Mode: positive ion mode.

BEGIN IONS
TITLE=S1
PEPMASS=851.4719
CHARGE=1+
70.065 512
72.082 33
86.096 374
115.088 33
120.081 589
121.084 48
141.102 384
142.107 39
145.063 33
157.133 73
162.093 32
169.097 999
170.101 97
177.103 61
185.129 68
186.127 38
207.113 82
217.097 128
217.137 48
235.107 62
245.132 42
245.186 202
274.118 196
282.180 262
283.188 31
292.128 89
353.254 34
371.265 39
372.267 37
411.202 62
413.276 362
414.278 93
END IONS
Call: The ion is C43H63N8O10+. RT 211 s.

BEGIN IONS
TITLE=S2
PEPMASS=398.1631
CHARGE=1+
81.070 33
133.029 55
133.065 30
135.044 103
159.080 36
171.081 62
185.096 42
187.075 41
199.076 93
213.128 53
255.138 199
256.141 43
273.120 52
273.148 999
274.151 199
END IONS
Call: The ion is C19H28NO6S+. RT 213 s.

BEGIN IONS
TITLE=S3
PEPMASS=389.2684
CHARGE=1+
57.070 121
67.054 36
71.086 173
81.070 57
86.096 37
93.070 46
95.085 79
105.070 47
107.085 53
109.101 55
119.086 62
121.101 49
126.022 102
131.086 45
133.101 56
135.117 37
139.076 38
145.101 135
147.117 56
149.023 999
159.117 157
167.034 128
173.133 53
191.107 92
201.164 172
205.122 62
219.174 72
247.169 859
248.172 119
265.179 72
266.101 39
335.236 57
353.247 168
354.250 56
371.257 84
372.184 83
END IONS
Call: The ion is C24H37O4+. RT 188 s.

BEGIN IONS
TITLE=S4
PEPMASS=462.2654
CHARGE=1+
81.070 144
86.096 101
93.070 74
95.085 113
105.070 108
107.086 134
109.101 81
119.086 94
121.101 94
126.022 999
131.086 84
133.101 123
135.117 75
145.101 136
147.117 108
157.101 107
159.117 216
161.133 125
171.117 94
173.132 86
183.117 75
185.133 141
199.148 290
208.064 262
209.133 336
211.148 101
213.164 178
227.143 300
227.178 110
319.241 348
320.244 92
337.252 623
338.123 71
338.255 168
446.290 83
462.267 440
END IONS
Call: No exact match. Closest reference: Taurodeoxycholic acid, CC(CCC(=O)NCCS(=O)(=O)O)C1CCC2C3CCC4CC(O)CCC4(C)C3CC(O)C12C ([M+H-2H2O]+ 464.2829), shifted by -2.0157 (-H2). Ion formula C26H40NO4S+. The formula is firmer than the structure. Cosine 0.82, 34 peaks. RT 204 s.

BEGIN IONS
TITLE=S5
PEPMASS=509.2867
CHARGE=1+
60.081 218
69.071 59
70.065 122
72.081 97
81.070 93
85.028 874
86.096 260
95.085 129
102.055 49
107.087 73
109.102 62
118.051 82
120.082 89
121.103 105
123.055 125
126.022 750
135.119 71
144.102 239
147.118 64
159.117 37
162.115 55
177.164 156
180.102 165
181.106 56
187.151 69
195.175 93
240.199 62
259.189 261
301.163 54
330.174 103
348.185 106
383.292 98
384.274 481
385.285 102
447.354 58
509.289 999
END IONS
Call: C23H45N2O8S+; most likely C23H44N2O8S as [M+H]+. No structure assigned. Likely class: Fatty Acyls. RT 202 s.
Structure candidates for C23H44N2O8S [M+H]+, most likely first: C[N+](C)(C)CC(CC(=O)[O-])OC(=O)CCCCCCCCCCCCC(=O)NCCS(=O)(=O)O (in silico), p=0.22; none of these, p=0.78

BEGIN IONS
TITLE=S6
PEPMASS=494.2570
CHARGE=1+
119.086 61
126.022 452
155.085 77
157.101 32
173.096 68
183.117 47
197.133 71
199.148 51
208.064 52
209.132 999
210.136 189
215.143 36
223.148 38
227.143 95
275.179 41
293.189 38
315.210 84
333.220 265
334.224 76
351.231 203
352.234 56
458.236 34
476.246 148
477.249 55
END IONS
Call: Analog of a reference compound (CC(CCC(=O)NCCS(=O)(=O)O)C1CCC2C3C=CC4CC(=O)CCC4(C)C3CC(O)C12C); mass difference -2.0157, -H2. That gives C26H39NO6S ([M+H]+). The link is tentative. RT 214 s.

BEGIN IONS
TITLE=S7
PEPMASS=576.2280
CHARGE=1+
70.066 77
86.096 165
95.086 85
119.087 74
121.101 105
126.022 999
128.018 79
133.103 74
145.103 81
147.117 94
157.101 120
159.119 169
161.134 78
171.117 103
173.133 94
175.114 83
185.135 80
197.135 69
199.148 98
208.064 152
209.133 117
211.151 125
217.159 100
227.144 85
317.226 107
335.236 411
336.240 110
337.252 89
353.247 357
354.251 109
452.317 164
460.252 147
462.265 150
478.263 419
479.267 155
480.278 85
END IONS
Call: The ion is C26H42NO9S2+. Likely class: Steroids and steroid derivatives. RT 214 s.

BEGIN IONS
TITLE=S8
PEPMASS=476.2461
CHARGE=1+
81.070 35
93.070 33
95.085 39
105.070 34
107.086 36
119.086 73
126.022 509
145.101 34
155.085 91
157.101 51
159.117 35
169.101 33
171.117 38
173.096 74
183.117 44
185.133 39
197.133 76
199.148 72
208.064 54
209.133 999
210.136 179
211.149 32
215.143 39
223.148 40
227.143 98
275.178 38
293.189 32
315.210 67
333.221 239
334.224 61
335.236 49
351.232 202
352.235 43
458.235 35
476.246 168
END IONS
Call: The ion is C26H38NO5S+. Likely class: Steroids and steroid derivatives. RT 214 s.

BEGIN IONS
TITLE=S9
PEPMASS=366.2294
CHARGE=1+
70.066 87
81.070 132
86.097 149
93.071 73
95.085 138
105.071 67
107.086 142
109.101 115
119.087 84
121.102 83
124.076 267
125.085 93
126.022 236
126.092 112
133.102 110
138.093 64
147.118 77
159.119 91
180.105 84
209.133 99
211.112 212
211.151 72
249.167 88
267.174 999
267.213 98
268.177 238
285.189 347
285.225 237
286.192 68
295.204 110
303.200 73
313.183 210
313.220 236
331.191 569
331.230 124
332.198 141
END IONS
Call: The ion is C20H32NO5+. Likely class: Prenol lipids. RT 211 s.

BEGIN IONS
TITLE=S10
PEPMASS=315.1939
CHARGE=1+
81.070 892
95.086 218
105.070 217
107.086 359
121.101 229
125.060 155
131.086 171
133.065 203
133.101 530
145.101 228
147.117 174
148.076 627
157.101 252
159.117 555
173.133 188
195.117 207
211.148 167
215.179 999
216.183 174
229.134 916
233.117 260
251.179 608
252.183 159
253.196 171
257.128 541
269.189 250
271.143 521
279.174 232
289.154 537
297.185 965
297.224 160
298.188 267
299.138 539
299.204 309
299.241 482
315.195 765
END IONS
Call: The ion is C20H27O3+. RT 192 s.

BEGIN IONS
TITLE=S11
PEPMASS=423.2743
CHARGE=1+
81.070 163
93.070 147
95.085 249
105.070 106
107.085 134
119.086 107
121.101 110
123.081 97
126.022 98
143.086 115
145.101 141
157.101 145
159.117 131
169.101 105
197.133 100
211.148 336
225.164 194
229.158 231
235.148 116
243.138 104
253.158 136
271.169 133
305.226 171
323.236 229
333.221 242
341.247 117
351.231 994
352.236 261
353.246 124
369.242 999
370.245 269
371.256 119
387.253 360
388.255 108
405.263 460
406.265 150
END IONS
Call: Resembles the [M+H]+ spectrum of 3-alpha-7-beta-12-keto (CC(CCC(=O)O)C1CCC2C3C(O)CC4CC(O)CCC4(C)C3CC(=O)C12C, m/z 407.2792); the precursor differs by +O. Formula C24H38O6, [M+H]+. The formula is firmer than the structure. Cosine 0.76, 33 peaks. RT 212 s.

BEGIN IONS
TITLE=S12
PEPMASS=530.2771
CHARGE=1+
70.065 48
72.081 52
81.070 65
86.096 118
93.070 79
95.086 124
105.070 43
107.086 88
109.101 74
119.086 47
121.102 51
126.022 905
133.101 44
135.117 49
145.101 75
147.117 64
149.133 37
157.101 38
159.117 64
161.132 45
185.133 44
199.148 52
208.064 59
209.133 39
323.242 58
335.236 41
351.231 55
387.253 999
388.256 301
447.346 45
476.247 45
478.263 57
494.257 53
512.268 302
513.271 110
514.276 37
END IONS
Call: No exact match. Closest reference: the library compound, CC(CCC(=O)NCCS(=O)(=O)O)C1CCC2C3C=CC4CC(=O)CCC4(C)C3CC(O)C12C ([M+H]+ 496.2727), shifted by +34.0055 (+H2O2). Formula C26H43NO8S, [M+H]+. The link is tentative. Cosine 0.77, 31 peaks. RT 206 s.

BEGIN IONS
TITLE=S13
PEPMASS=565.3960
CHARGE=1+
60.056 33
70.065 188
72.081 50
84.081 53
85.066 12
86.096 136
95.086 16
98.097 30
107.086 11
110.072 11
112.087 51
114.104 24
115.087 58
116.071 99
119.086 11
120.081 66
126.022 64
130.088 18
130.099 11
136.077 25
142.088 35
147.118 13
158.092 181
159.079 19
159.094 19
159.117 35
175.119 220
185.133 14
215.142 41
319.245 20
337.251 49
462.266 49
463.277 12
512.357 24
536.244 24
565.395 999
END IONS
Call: [M+H]+ of C30H52N4O6: Arg-CA, CC(CCC(=O)NC(CCCNC(=N)N)C(=O)O)C1CCC2C3C(O)CC4CC(O)CCC4(C)C3CC(O)C12C, or an isomer much like it. Likely class: Steroids and steroid derivatives. RT 195 s.

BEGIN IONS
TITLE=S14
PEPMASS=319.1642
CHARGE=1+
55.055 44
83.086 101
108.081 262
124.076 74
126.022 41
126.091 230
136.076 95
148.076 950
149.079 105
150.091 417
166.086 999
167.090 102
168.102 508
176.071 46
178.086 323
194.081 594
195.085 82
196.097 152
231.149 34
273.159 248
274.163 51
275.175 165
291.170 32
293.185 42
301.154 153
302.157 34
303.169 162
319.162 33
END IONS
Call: C17H23N2O4+; most likely C17H22N2O4 as [M+H]+. No structure assigned. RT 192 s.

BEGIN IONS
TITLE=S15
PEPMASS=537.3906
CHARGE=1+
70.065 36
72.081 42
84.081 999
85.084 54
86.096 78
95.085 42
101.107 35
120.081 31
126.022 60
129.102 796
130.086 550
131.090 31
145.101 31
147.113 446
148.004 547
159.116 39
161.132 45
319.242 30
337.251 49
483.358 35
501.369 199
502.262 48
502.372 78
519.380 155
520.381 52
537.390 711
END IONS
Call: C30H53N2O6+; most likely C30H52N2O6 as [M+H]+. No structure assigned. Likely class: Steroids and steroid derivatives. RT 191 s.
Structure candidates for C30H52N2O6 [M+H]+, most likely first: Lys-bMCA, CC(CCC(=O)NC(CCCCN)C(=O)O)C1CCC2C3C(O)C(O)C4CC(O)CCC4(C)C3CCC12C (in silico), p=0.07; Lys-CA, CC(CCC(=O)NC(CCCCN)C(=O)O)C1CCC2C3C(O)CC4CC(O)CCC4(C)C3CC(O)C12C, p=0.05; none of these, p=0.88

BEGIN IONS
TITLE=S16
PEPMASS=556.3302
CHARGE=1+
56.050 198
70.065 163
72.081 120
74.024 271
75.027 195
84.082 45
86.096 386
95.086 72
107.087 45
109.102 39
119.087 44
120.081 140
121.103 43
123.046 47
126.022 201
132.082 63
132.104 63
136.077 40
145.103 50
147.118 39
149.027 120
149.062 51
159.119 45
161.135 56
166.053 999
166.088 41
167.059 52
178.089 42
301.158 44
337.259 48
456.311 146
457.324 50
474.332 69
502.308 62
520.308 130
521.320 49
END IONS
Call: C29H50NO7S+; most likely C29H49NO7S as [M+H]+. No structure assigned. Likely class: Steroids and steroid derivatives. RT 207 s.
Structure candidates for C29H49NO7S [M+H]+, most likely first: CC(CCC(=O)NC(CCS(C)=O)C(=O)O)C1CCC2C3C(O)C(O)C4CC(O)CCC4(C)C3CCC12C (in silico), p=0.15; none of these, p=0.85

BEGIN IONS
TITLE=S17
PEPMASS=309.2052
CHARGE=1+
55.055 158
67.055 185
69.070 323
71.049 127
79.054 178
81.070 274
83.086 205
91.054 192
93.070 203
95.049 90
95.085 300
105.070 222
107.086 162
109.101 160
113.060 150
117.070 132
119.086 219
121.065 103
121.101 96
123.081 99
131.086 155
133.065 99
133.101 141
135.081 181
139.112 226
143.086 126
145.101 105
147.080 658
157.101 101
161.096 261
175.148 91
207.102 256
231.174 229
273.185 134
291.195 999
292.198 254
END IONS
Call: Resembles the [M+H-2H2O]+ spectrum of FA 18:2;O3 (m/z 293.2111); the precursor differs by +O. That gives C18H29O4+. Treat the relationship as a lead only. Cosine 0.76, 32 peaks. RT 187 s.

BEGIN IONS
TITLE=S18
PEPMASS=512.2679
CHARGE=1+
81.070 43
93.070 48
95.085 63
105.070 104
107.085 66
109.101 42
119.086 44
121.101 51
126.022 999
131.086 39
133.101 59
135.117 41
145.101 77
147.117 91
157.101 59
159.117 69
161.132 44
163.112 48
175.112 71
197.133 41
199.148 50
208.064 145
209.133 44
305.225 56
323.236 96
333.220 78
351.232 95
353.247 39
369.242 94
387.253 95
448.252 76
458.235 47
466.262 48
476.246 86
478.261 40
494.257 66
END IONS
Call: Level 3: related to the [M+H-2H2O]+ ion of (((3a,4b,7a)-3,4,7-trihydroxy-24-oxocholan-24-yl)amino)ethanesulfonic acid, CC(CCC(=O)NCCS(=O)(=O)O)C1CCC2C3C(O)CC4C(O)C(O)CCC4(C)C3CCC12C, with +O2 (+31.9898 Da). That gives C26H42NO7S+. The scaffold is a hypothesis. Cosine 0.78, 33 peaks. Possibly an in-source product of S12. RT 205 s.

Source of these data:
Source: Mus musculus
Mass spectrometer: Q-Exactive
Study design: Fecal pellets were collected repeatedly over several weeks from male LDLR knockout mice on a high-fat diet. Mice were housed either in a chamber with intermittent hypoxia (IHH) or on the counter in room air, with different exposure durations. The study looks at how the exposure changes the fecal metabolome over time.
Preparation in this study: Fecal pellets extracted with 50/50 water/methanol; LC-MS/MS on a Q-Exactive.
Run details: latitude and longitude as deposited: 32.84 N, 117.26 W; material: feces; medium: high-fat diet; setting: In chamber; genotype: LDLR knockout; dose: 4 weeks; time: collection 8; extract: 50/50 water/methanol; treatment: intermittent hypoxia (IHH); cage: 9
Project: Mouse Fecal Metabolites
MassIVE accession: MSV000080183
